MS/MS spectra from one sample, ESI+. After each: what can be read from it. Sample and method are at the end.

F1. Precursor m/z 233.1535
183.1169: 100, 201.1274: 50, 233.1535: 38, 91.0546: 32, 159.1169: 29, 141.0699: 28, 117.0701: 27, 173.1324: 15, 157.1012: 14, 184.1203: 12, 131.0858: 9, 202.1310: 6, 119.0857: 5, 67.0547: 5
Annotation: Composition C15H21O2+; not identified further. Estimated probability 1.00. tR 24.0 min.
Peak assignments: 67.0547 = C5H7+ | 91.0546 = C7H7+ | 117.0701 = C9H9+ | 119.0857 = C9H11+ | 131.0858 = C10H11+ | 157.1012 = C12H13+ loss of C3H8O2 | 159.1169 = C12H15+ loss of C3H6O2 | 173.1324 = C13H17+ loss of C2H4O2 | 183.1169 = C14H15+ loss of CH6O2 | 201.1274 = C14H17O+ loss of CH4O | 233.1535 = C15H21O2+ (precursor)

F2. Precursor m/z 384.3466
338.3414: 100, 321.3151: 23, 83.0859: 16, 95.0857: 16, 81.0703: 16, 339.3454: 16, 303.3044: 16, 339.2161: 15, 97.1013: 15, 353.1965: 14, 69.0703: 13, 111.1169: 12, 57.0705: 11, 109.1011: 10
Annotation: Ion C23H46NO3+, likely [M+H]+ of C23H45NO3; structure open. Estimated probability 0.92. tR 24.0 min.
Peak assignments: 57.0705 = C4H9+ | 69.0703 = C5H9+ | 81.0703 = C6H9+ | 83.0859 = C6H11+ | 95.0857 = C7H11+ | 97.1013 = C7H13+ | 109.1011 = C8H13+ | 111.1169 = C8H15+ | 303.3044 = C22H39+ loss of CH7NO3 | 321.3151 = C22H41O+ loss of CH5NO2 | 338.3414 = C22H44NO+ loss of CH2O2
Chance of each structure for C23H45NO3 [M+H]+: 0.30 23-amino-23-oxotricosanoic acid, NC(=O)CCCCCCCCCCCCCCCCCCCCCC(=O)O | 0.06 2-(heptadecanoylamino)-4-methylpentanoic acid, CCCCCCCCCCCCCCCCC(=O)NC(CC(C)C)C(=O)O (in silico) | 0.05 N-Stearoyl valine, CCCCCCCCCCCCCCCCCC(=O)NC(C(=O)O)C(C)C | 0.59 not listed

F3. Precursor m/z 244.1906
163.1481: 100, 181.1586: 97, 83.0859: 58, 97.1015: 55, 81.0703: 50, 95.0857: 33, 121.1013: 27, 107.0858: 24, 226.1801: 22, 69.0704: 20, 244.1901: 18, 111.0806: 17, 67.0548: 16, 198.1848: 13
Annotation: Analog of Brassylic acid (O=C(O)CCCCCCCCCCCC(=O)O); mass difference -0.9840, +HN -O. So [M+H]+ of C13H25NO3. Most simply O replaced by NH (such as acid to amide), position undetermined. The formula is firmer than the structure. tR 24.1 min.
Peak assignments: 67.0548 = C5H7+ | 69.0704 = C5H9+ | 81.0703 = C6H9+ | 83.0859 = C6H11+ | 95.0857 = C7H11+ | 97.1015 = C7H13+ | 107.0858 = C8H11+ | 111.0806 = C7H11O+ | 121.1013 = C9H13+ | 163.1481 = C12H19+ loss of CH7NO3 | 181.1586 = C12H21O+ loss of CH5NO2 | 198.1848 = C12H24NO+ loss of CH2O2 | 226.1801 = C13H24NO2+ loss of H2O | 244.1901 = C13H26NO3+ (precursor)

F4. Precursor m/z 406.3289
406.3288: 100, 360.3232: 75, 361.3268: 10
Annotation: Ion C23H45NNaO3+, likely [M+Na]+ of C23H45NO3; structure open. This ion alone may not settle the call. Estimated probability 0.91. tR 23.9 min.
Peak assignments: 360.3232 = C22H43NNaO+ loss of CH2O2 | 406.3288 = C23H45NNaO3+ (precursor)

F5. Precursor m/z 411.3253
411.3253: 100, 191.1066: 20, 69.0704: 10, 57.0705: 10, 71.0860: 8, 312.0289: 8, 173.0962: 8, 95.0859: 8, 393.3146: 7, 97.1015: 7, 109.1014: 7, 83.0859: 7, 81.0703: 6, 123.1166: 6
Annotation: Composition C28H43O2+; not identified further. Estimated probability 1.00. tR 24.2 min.
Peak assignments: 57.0705 = C4H9+ | 69.0704 = C5H9+ | 71.0860 = C5H11+ | 81.0703 = C6H9+ | 83.0859 = C6H11+ | 95.0859 = C7H11+ | 97.1015 = C7H13+ | 109.1014 = C8H13+ | 123.1166 = C9H15+ | 173.0962 = C12H13O+ | 191.1066 = C12H15O2+ | 393.3146 = C28H41O+ loss of H2O | 411.3253 = C28H43O2+ (precursor)
Chance of each structure for C28H42O2 [M+H]+: 0.08 CC(C)C(C)CCC(C)C1CCC2C3=C(CCC21C)C1(C)CCC(=O)CC1=CC3=O (in silico) | 0.05 CC(C)C(C)CCC(C)C1CCC2C3=CC(=O)C4=CC(=O)CCC4(C)C3CCC21C (in silico) | 0.87 not listed

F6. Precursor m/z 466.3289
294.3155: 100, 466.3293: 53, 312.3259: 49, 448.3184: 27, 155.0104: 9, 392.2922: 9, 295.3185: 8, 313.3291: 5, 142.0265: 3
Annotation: Ion C23H49NO6P+, likely [M+H]+ of C23H48NO6P; structure open. Class: Glycerophospholipids. Estimated probability 0.97. tR 24.1 min.
Peak assignments: 155.0104 = C3H8O5P+ | 294.3155 = C20H40N+ | 312.3259 = C20H42NO+ | 392.2922 = C20H43NO4P+ loss of C3H6O2 | 448.3184 = C23H47NO5P+ loss of H2O | 466.3293 = C23H49NO6P+ (precursor)

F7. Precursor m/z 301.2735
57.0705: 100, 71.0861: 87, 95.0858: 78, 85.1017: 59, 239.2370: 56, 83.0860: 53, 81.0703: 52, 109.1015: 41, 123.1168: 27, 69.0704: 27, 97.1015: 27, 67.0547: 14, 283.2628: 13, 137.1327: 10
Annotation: Ion C18H37O3+, likely [M+H]+ of C18H36O3; structure open. Estimated probability 0.99. tR 23.8 min.
Peak assignments: 57.0705 = C4H9+ | 67.0547 = C5H7+ | 69.0704 = C5H9+ | 71.0861 = C5H11+ | 81.0703 = C6H9+ | 83.0860 = C6H11+ | 85.1017 = C6H13+ | 95.0858 = C7H11+ | 97.1015 = C7H13+ | 109.1015 = C8H13+ | 123.1168 = C9H15+ | 137.1327 = C10H17+ | 239.2370 = C16H31O+ loss of C2H6O2 | 283.2628 = C18H35O2+ loss of H2O
Chance of each structure for C18H36O3 [M+H]+: 0.50 2-Hydroxyethyl palmitate, CCCCCCCCCCCCCCCC(=O)OCCO | 0.04 2-hydroxypropyl pentadecanoate, CCCCCCCCCCCCCCC(=O)OCC(C)O | 0.46 not listed

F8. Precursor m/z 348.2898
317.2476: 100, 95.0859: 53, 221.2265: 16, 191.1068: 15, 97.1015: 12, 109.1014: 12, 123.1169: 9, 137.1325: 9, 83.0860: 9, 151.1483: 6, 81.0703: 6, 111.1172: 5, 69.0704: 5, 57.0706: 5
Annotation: Composition C22H38NO2+; not identified further. Estimated probability 0.98. tR 23.9 min.
Peak assignments: 57.0706 = C4H9+ | 69.0704 = C5H9+ | 81.0703 = C6H9+ | 83.0860 = C6H11+ | 95.0859 = C7H11+ | 97.1015 = C7H13+ | 109.1014 = C8H13+ | 111.1172 = C8H15+ | 123.1169 = C9H15+ | 137.1325 = C10H17+ | 151.1483 = C11H19+ | 191.1068 = C12H15O2+ | 221.2265 = C16H29+ | 317.2476 = C21H33O2+ loss of CH5N

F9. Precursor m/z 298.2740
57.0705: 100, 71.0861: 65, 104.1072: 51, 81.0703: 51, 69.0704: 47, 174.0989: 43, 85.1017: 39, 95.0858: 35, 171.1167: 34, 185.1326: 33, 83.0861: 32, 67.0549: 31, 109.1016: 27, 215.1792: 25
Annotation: Composition C18H36NO2+; not identified further. Estimated probability 1.00. tR 23.7 min.
Peak assignments: 57.0705 = C4H9+ | 67.0549 = C5H7+ | 69.0704 = C5H9+ | 71.0861 = C5H11+ | 81.0703 = C6H9+ | 83.0861 = C6H11+ | 85.1017 = C6H13+ | 95.0858 = C7H11+ | 104.1072 = C5H14NO+ | 109.1016 = C8H13+

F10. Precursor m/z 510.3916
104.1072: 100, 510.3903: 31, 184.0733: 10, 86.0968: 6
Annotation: Lipid LPC O-18:0 (C26H56NO6P, [M+H]+), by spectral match. Branching and the place of the chain on the backbone are not determined. tR 24.2 min.
Peak assignments: 86.0968 = C5H12N+ | 104.1072 = C5H14NO+ | 184.0733 = C5H15NO4P+ | 510.3903 = C26H57NO6P+ (precursor)

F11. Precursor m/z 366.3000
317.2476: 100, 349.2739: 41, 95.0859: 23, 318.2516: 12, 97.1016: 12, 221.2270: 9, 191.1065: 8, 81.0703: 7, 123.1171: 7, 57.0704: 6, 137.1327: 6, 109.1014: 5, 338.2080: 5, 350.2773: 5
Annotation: Composition C22H40NO3+; not identified further. Estimated probability 1.00. tR 23.8 min.
Peak assignments: 57.0704 = C4H9+ | 81.0703 = C6H9+ | 95.0859 = C7H11+ | 97.1016 = C7H13+ | 109.1014 = C8H13+ | 123.1171 = C9H15+ | 137.1327 = C10H17+ | 191.1065 = C12H15O2+ | 221.2270 = C16H29+ | 317.2476 = C21H33O2+ loss of CH7NO | 349.2739 = C22H37O3+ loss of NH3

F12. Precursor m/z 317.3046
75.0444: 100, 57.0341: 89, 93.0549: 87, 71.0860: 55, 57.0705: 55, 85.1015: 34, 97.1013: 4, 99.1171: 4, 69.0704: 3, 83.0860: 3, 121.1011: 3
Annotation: C19H40O3, [M+H]+: MG O-16:0 or an isomer (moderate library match). tR 24.2 min.
Peak assignments: 57.0341 = C3H5O+ | 57.0705 = C4H9+ | 69.0704 = C5H9+ | 71.0860 = C5H11+ | 75.0444 = C3H7O2+ | 85.1015 = C6H13+ | 93.0549 = C3H9O3+ | 97.1013 = C7H13+

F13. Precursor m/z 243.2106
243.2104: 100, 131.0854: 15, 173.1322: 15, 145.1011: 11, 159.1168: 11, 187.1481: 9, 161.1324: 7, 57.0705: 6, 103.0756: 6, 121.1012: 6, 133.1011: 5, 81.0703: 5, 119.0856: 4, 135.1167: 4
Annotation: Composition C18H27+; not identified further. Estimated probability 1.00. tR 24.2 min.
Peak assignments: 57.0705 = C4H9+ | 81.0703 = C6H9+ | 119.0856 = C9H11+ | 121.1012 = C9H13+ | 131.0854 = C10H11+ | 133.1011 = C10H13+ | 135.1167 = C10H15+ | 145.1011 = C11H13+ loss of C7H14 | 159.1168 = C12H15+ loss of C6H12 | 161.1324 = C12H17+ loss of C6H10 | 173.1322 = C13H17+ loss of C5H10 | 187.1481 = C14H19+ loss of C4H8 | 243.2104 = C18H27+ (precursor)
Chance of each structure for C18H28O [M+H-H2O]+: 0.04 CCC=CCC=CCC=CC=CC(O)CC=CCC (in silico) | 0.03 CCC=CCC=CC=CC(O)CC=CCC=CCC (in silico) | 0.03 CCC=CCC=CCC=CCC=CC=CC(O)CC (in silico) | 0.90 not listed

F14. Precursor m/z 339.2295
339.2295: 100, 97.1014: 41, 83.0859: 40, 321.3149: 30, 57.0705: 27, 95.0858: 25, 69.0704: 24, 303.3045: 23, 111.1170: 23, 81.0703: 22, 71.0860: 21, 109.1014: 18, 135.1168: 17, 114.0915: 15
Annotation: Composition C21H32NaO2+; not identified further. This ion alone may not settle the call. Estimated probability 0.98. tR 23.9 min.
Peak assignments: 57.0705 = C4H9+ | 69.0704 = C5H9+ | 71.0860 = C5H11+ | 81.0703 = C6H9+ | 83.0859 = C6H11+ | 95.0858 = C7H11+ | 97.1014 = C7H13+ | 109.1014 = C8H13+ | 111.1170 = C8H15+ | 135.1168 = C10H15+ | 339.2295 = C21H32NaO2+ (precursor)

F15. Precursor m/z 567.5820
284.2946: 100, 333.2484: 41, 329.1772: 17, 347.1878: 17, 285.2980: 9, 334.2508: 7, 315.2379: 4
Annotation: Composition C36H75N2O2+; not identified further. Estimated probability 0.98. tR 24.2 min.
Peak assignments: 284.2946 = C18H38NO+

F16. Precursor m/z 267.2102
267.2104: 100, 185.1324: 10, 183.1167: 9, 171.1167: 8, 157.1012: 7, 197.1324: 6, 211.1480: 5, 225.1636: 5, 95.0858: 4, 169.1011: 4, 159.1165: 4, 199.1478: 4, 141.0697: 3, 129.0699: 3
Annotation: Composition C20H27+; not identified further. Estimated probability 1.00. tR 24.0 min.
Peak assignments: 95.0858 = C7H11+ | 129.0699 = C10H9+ | 141.0697 = C11H9+ | 157.1012 = C12H13+ | 159.1165 = C12H15+ | 169.1011 = C13H13+ loss of C7H14 | 171.1167 = C13H15+ loss of C7H12 | 183.1167 = C14H15+ loss of C6H12 | 185.1324 = C14H17+ loss of C6H10 | 197.1324 = C15H17+ loss of C5H10 | 199.1478 = C15H19+ loss of C5H8 | 211.1480 = C16H19+ loss of C4H8 | 225.1636 = C17H21+ loss of C3H6 | 267.2104 = C20H27+ (precursor)

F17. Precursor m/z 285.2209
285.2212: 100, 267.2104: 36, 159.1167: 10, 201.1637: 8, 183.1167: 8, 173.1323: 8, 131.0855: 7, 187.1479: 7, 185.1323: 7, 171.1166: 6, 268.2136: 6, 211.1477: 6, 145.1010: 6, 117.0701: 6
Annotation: Composition C20H29O+; not identified further. Estimated probability 1.00. tR 24.0 min.
Peak assignments: 117.0701 = C9H9+ | 131.0855 = C10H11+ | 145.1010 = C11H13+ | 159.1167 = C12H15+ | 171.1166 = C13H15+ | 173.1323 = C13H17+ | 183.1167 = C14H15+ | 185.1323 = C14H17+ | 187.1479 = C14H19+ loss of C6H10O | 201.1637 = C15H21+ loss of C5H8O | 211.1477 = C16H19+ loss of C4H10O | 267.2104 = C20H27+ loss of H2O | 285.2212 = C20H29O+ (precursor)

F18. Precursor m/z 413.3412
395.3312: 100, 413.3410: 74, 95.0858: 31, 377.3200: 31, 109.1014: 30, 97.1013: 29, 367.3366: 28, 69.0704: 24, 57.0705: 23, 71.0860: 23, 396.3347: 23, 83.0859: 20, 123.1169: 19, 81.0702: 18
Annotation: Composition C28H45O2+; not identified further. Estimated probability 1.00. tR 24.2 min.
Peak assignments: 57.0705 = C4H9+ | 69.0704 = C5H9+ | 71.0860 = C5H11+ | 81.0702 = C6H9+ | 83.0859 = C6H11+ | 95.0858 = C7H11+ | 97.1013 = C7H13+ | 109.1014 = C8H13+ | 123.1169 = C9H15+ | 367.3366 = C27H43+ loss of CH2O2 | 377.3200 = C28H41+ loss of 2 H2O | 395.3312 = C28H43O+ loss of H2O | 413.3410 = C28H45O2+ (precursor)
Chance of each structure for C28H44O2 [M+H]+: 0.11 1alpha-hydroxyvitamin D2, C=C1C(=CC=C2CCCC3(C)C2CCC3C(C)C=CC(C)C(C)C)CC(O)CC1O | 0.89 not listed

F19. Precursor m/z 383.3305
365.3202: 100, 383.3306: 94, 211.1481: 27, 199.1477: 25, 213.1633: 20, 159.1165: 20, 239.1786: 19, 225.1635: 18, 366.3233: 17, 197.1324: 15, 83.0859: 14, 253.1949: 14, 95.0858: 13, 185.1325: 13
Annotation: Composition C27H43O+; not identified further. Estimated probability 1.00. tR 23.8 min.
Peak assignments: 83.0859 = C6H11+ | 95.0858 = C7H11+ | 159.1165 = C12H15+ | 185.1325 = C14H17+ | 197.1324 = C15H17+ | 199.1477 = C15H19+ | 211.1481 = C16H19+ | 213.1633 = C16H21+ | 225.1635 = C17H21+ | 253.1949 = C19H25+ | 365.3202 = C27H41+ loss of H2O | 383.3306 = C27H43O+ (precursor)

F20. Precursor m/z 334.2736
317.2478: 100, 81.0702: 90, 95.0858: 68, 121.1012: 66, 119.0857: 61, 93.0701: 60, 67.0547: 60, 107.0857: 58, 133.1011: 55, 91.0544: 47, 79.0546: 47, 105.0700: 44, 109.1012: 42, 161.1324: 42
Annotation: Composition C21H36NO2+; not identified further. Estimated probability 1.00. tR 23.9 min.
Peak assignments: 67.0547 = C5H7+ | 79.0546 = C6H7+ | 81.0702 = C6H9+ | 91.0544 = C7H7+ | 93.0701 = C7H9+ | 95.0858 = C7H11+ | 105.0700 = C8H9+ | 107.0857 = C8H11+ | 109.1012 = C8H13+ | 119.0857 = C9H11+ | 121.1012 = C9H13+ | 133.1011 = C10H13+ | 161.1324 = C12H17+ | 317.2478 = C21H33O2+ loss of NH3

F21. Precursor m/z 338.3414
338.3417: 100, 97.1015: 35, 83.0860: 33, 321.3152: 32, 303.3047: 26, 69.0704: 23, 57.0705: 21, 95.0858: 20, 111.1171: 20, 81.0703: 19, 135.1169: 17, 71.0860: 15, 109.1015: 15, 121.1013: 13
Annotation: Composition C22H44NO+; not identified further. May be an in-source fragment. Estimated probability 1.00. tR 24.0 min.
Peak assignments: 57.0705 = C4H9+ | 69.0704 = C5H9+ | 71.0860 = C5H11+ | 81.0703 = C6H9+ | 83.0860 = C6H11+ | 95.0858 = C7H11+ | 97.1015 = C7H13+ | 109.1015 = C8H13+ | 111.1171 = C8H15+ | 121.1013 = C9H13+ | 135.1169 = C10H15+ | 303.3047 = C22H39+ loss of H2O + NH3 | 321.3152 = C22H41O+ loss of NH3 | 338.3417 = C22H44NO+ (precursor)

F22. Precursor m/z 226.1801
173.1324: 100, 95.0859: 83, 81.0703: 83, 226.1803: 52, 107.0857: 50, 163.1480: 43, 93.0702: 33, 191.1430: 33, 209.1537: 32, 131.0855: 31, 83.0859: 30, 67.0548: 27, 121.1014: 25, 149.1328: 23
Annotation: Composition C13H24NO2+; not identified further. Estimated probability 1.00. tR 24.1 min.
Peak assignments: 67.0548 = C5H7+ | 81.0703 = C6H9+ | 83.0859 = C6H11+ | 93.0702 = C7H9+ | 95.0859 = C7H11+ | 107.0857 = C8H11+ | 121.1014 = C9H13+ | 131.0855 = C10H11+ loss of C3H13NO2 | 149.1328 = C11H17+ loss of C2H7NO2 | 163.1480 = C12H19+ loss of CH5NO2 | 173.1324 = C13H17+ loss of 2 H2O + NH3 | 191.1430 = C13H19O+ loss of H2O + NH3 | 209.1537 = C13H21O2+ loss of NH3 | 226.1803 = C13H24NO2+ (precursor)

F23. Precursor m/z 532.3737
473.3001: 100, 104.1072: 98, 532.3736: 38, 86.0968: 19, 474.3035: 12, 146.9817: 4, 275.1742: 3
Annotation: Lipid LPC O-18:0 (C26H56NO6P, [M+Na]+), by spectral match. tR 24.2 min.
Peak assignments: 86.0968 = C5H12N+ | 104.1072 = C5H14NO+ | 146.9817 = C2H5NaO4P+ | 473.3001 = C23H47NaO6P+ loss of C3H9N | 532.3736 = C26H56NNaO6P+ (precursor)

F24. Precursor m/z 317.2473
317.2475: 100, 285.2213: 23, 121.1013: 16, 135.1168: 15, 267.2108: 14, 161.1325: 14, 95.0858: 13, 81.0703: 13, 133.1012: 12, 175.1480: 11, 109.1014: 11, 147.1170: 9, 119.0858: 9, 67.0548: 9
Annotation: Composition C21H33O2+; not identified further. Estimated probability 1.00. tR 24.0 min.
Peak assignments: 67.0548 = C5H7+ | 81.0703 = C6H9+ | 95.0858 = C7H11+ | 109.1014 = C8H13+ | 119.0858 = C9H11+ | 121.1013 = C9H13+ | 133.1012 = C10H13+ | 135.1168 = C10H15+ | 147.1170 = C11H15+ | 161.1325 = C12H17+ | 175.1480 = C13H19+ | 267.2108 = C20H27+ loss of CH6O2 | 285.2213 = C20H29O+ loss of CH4O | 317.2475 = C21H33O2+ (precursor)

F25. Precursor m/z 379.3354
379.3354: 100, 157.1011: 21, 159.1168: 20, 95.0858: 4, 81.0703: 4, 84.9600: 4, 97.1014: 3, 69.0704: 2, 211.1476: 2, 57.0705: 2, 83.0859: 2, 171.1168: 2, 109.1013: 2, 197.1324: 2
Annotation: Composition C28H43+; not identified further. Estimated probability 0.93. tR 24.2 min.
Peak assignments: 57.0705 = C4H9+ | 69.0704 = C5H9+ | 81.0703 = C6H9+ | 83.0859 = C6H11+ | 95.0858 = C7H11+ | 97.1014 = C7H13+ | 109.1013 = C8H13+ | 157.1011 = C12H13+ | 159.1168 = C12H15+ | 171.1168 = C13H15+ | 197.1324 = C15H17+ | 211.1476 = C16H19+ | 379.3354 = C28H43+ (precursor)
Chance of each structure: 0.11 Cc1c2c(cc3c1CCC1(C)C3CCC1C(C)CCC(C)C(C)C)CC(O)CC2 as [M+H-H2O]+ | 0.05 CC(C)C(C)CCC(C)C1CCC2C3=C(CCC21C)C1(C)CCC(O)CC1=CC3O as [M+H-2H2O]+ (in silico) | 0.84 not listed

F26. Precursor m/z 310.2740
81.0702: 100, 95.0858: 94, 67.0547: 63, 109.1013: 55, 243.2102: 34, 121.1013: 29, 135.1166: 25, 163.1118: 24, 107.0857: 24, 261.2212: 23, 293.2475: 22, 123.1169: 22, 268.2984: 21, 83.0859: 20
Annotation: Composition C19H36NO2+; not identified further. Estimated probability 1.00. tR 24.1 min.
Peak assignments: 67.0547 = C5H7+ | 81.0702 = C6H9+ | 83.0859 = C6H11+ | 95.0858 = C7H11+ | 107.0857 = C8H11+ | 109.1013 = C8H13+ | 121.1013 = C9H13+ | 123.1169 = C9H15+ | 135.1166 = C10H15+ | 163.1118 = C11H15O+ | 261.2212 = C18H29O+ loss of CH7NO | 293.2475 = C19H33O2+ loss of NH3

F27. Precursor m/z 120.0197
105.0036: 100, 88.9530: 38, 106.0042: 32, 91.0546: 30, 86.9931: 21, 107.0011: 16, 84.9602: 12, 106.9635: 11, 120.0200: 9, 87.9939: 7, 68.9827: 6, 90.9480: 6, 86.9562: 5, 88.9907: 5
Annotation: No confident match or formula. tR 23.8 min.

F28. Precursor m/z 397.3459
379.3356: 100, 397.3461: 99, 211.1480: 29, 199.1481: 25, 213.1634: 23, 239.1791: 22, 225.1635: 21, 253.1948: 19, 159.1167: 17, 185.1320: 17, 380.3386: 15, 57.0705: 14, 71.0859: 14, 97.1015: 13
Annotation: Composition C28H45O+; not identified further. Class: Steroids and steroid derivatives. Estimated probability 1.00. tR 24.2 min.
Peak assignments: 57.0705 = C4H9+ | 71.0859 = C5H11+ | 97.1015 = C7H13+ | 159.1167 = C12H15+ | 185.1320 = C14H17+ | 199.1481 = C15H19+ | 211.1480 = C16H19+ | 213.1634 = C16H21+ | 225.1635 = C17H21+ | 239.1791 = C18H23+ | 253.1948 = C19H25+ | 379.3356 = C28H43+ loss of H2O | 397.3461 = C28H45O+ (precursor)

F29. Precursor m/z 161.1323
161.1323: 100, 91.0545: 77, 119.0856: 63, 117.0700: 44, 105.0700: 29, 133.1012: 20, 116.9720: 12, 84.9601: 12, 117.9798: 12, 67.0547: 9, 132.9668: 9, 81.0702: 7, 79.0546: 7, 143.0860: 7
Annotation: Composition C12H17+; not identified further. Estimated probability 1.00. tR 24.0 min.
Peak assignments: 67.0547 = C5H7+ loss of C7H10 | 79.0546 = C6H7+ loss of C6H10 | 81.0702 = C6H9+ loss of C6H8 | 91.0545 = C7H7+ loss of C5H10 | 105.0700 = C8H9+ loss of C4H8 | 117.0700 = C9H9+ loss of C3H8 | 119.0856 = C9H11+ loss of C3H6 | 133.1012 = C10H13+ loss of C2H4 | 161.1323 = C12H17+ (precursor)

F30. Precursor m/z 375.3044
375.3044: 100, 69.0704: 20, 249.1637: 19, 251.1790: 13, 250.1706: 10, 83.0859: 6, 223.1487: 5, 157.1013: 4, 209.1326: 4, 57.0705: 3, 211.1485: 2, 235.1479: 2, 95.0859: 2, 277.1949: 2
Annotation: Composition C28H39+; not identified further. Estimated probability 1.00. tR 23.9 min.
Peak assignments: 57.0705 = C4H9+ | 69.0704 = C5H9+ | 83.0859 = C6H11+ | 95.0859 = C7H11+ | 157.1013 = C12H13+ | 209.1326 = C16H17+ | 211.1485 = C16H19+ | 223.1487 = C17H19+ | 235.1479 = C18H19+ | 249.1637 = C19H21+ | 251.1790 = C19H23+ | 277.1949 = C21H25+ loss of C7H14 | 375.3044 = C28H39+ (precursor)

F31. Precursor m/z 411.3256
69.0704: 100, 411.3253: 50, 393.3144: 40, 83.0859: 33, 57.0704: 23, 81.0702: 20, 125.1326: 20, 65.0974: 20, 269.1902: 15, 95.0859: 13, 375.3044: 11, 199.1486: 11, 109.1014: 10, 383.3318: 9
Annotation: Composition C28H43O2+; not identified further. Estimated probability 1.00. tR 23.8 min.
Peak assignments: 57.0704 = C4H9+ | 69.0704 = C5H9+ | 81.0702 = C6H9+ | 83.0859 = C6H11+ | 95.0859 = C7H11+ | 109.1014 = C8H13+ | 125.1326 = C9H17+ | 199.1486 = C15H19+ | 269.1902 = C19H25O+ | 375.3044 = C28H39+ loss of 2 H2O | 383.3318 = C27H43O+ loss of CO | 393.3144 = C28H41O+ loss of H2O | 411.3253 = C28H43O2+ (precursor)

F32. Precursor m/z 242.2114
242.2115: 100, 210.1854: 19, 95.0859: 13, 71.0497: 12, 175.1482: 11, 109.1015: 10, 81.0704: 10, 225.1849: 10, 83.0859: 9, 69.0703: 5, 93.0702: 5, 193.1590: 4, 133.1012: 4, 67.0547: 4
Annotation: Composition C14H28NO2+; not identified further. Estimated probability 1.00. tR 23.8 min.
Peak assignments: 67.0547 = C5H7+ | 69.0703 = C5H9+ | 71.0497 = C4H7O+ | 81.0704 = C6H9+ | 83.0859 = C6H11+ | 93.0702 = C7H9+ | 95.0859 = C7H11+ | 109.1015 = C8H13+ | 133.1012 = C10H13+ | 175.1482 = C13H19+ loss of CH9NO2 | 193.1590 = C13H21O+ loss of CH7NO | 210.1854 = C13H24NO+ loss of CH4O | 225.1849 = C14H25O2+ loss of NH3 | 242.2115 = C14H28NO2+ (precursor)

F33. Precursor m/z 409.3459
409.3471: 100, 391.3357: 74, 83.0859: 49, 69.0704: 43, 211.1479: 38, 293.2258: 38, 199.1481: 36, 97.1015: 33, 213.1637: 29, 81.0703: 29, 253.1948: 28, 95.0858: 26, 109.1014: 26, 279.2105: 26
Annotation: Composition C29H45O+; not identified further. Estimated probability 0.96. tR 24.0 min.
Peak assignments: 69.0704 = C5H9+ | 81.0703 = C6H9+ | 83.0859 = C6H11+ | 95.0858 = C7H11+ | 97.1015 = C7H13+ | 109.1014 = C8H13+ | 199.1481 = C15H19+ | 211.1479 = C16H19+ | 213.1637 = C16H21+ | 253.1948 = C19H25+ | 279.2105 = C21H27+ | 293.2258 = C22H29+ | 391.3357 = C29H43+ loss of H2O | 409.3471 = C29H45O+ (precursor)

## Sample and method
Organism or sample type: Pavona decussata
Instrument: ThermoTM Q-ExactiveTM mass spectrometer
Study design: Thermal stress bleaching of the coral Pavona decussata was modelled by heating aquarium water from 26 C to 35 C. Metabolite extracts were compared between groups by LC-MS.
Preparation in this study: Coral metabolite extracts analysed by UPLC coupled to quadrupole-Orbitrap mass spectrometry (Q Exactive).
Sample metadata: material: coral
Data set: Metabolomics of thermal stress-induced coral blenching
